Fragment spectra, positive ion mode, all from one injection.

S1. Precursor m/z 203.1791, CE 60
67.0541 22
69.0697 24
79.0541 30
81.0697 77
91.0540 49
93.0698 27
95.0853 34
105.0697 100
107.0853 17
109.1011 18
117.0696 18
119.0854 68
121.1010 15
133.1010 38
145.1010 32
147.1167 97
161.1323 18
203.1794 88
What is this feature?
Ion formula C15H23+; adduct and structure open. Estimated probability 1.00. RT = 7.6 min.
Annotated peaks: 203.1794 C15H23+ precursor; 161.1323 C12H17+; 147.1167 C11H15+; 145.1010 C11H13+; 133.1010 C10H13+; 121.1010 C9H13+; 119.0854 C9H11+; 117.0696 C9H9+; 109.1011 C8H13+; 107.0853 C8H11+; 105.0697 C8H9+; 95.0853 C7H11+; 93.0698 C7H9+; 91.0540 C7H7+; 81.0697 C6H9+; 79.0541 C6H7+; 69.0697 C5H9+; 67.0541 C5H7+

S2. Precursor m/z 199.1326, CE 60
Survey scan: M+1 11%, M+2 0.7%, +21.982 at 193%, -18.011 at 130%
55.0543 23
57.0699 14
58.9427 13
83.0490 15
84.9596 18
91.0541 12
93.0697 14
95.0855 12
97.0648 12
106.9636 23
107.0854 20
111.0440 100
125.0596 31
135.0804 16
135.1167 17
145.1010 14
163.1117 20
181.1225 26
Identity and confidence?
Ion formula C11H19O3+; adduct and structure open. Estimated probability 1.00. RT = 7.6 min.
Annotated peaks: 181.1225 C11H17O2+; 163.1117 C11H15O+; 145.1010 C11H13+; 135.1167 C10H15+; 135.0804 C9H11O+; 125.0596 C7H9O2+; 111.0440 C6H7O2+; 107.0854 C8H11+; 97.0648 C6H9O+; 95.0855 C7H11+; 93.0697 C7H9+; 91.0541 C7H7+; 83.0490 C5H7O+; 57.0699 C4H9+; 55.0543 C4H7+

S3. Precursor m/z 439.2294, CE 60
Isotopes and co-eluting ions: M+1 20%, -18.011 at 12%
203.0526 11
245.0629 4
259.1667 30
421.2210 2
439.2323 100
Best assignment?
Likely formula C21H36O8 ([M+Na]+, ion C21H36NaO8+). Estimated probability 0.99. RT = 7.6 min.
Annotated peaks: 439.2323 C21H36NaO8+ precursor; 259.1667 C15H24NaO2+; 245.0629 C8H14NaO7+; 203.0526 C6H12NaO6+

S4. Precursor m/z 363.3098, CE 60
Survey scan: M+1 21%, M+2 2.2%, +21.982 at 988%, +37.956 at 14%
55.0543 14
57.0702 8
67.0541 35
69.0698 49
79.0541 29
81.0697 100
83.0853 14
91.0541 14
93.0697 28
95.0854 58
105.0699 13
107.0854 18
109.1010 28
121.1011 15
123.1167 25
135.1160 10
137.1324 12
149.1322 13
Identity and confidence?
Likely formula C20H42O5 ([M+H]+, ion C20H43O5+). Estimated probability 0.93. RT = 7.8 min.
Annotated peaks: 149.1322 C11H17+; 137.1324 C10H17+; 135.1160 C10H15+; 123.1167 C9H15+; 121.1011 C9H13+; 109.1010 C8H13+; 107.0854 C8H11+; 105.0699 C8H9+; 95.0854 C7H11+; 93.0697 C7H9+; 91.0541 C7H7+; 83.0853 C6H11+; 81.0697 C6H9+; 79.0541 C6H7+; 69.0698 C5H9+; 67.0541 C5H7+; 57.0702 C4H9+; 55.0543 C4H7+

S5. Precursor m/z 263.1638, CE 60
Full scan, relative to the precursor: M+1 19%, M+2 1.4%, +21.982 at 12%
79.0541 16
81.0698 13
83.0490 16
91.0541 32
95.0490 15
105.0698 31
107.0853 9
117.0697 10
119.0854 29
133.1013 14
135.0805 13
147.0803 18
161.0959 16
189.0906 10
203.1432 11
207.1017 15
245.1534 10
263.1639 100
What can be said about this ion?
Ion formula C16H23O3+; adduct and structure open. Estimated probability 1.00. RT = 7.6 min.
Annotated peaks: 263.1639 C16H23O3+ precursor; 245.1534 C16H21O2+; 207.1017 C12H15O3+; 203.1432 C14H19O+; 189.0906 C12H13O2+; 161.0959 C11H13O+; 147.0803 C10H11O+; 135.0805 C9H11O+; 133.1013 C10H13+; 119.0854 C9H11+; 117.0697 C9H9+; 107.0853 C8H11+; 105.0698 C8H9+; 95.0490 C6H7O+; 91.0541 C7H7+; 83.0490 C5H7O+; 81.0698 C6H9+; 79.0541 C6H7+

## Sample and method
MS platform: Thermo Q Exactive Orbitrap
Method: positive mode
Run type: pooled QC
Sample: chromatography: Reversed phase; ACQUITY UPLC BEH C18 (100 x 2.1mm,1.7um); material: Plant
Dataset: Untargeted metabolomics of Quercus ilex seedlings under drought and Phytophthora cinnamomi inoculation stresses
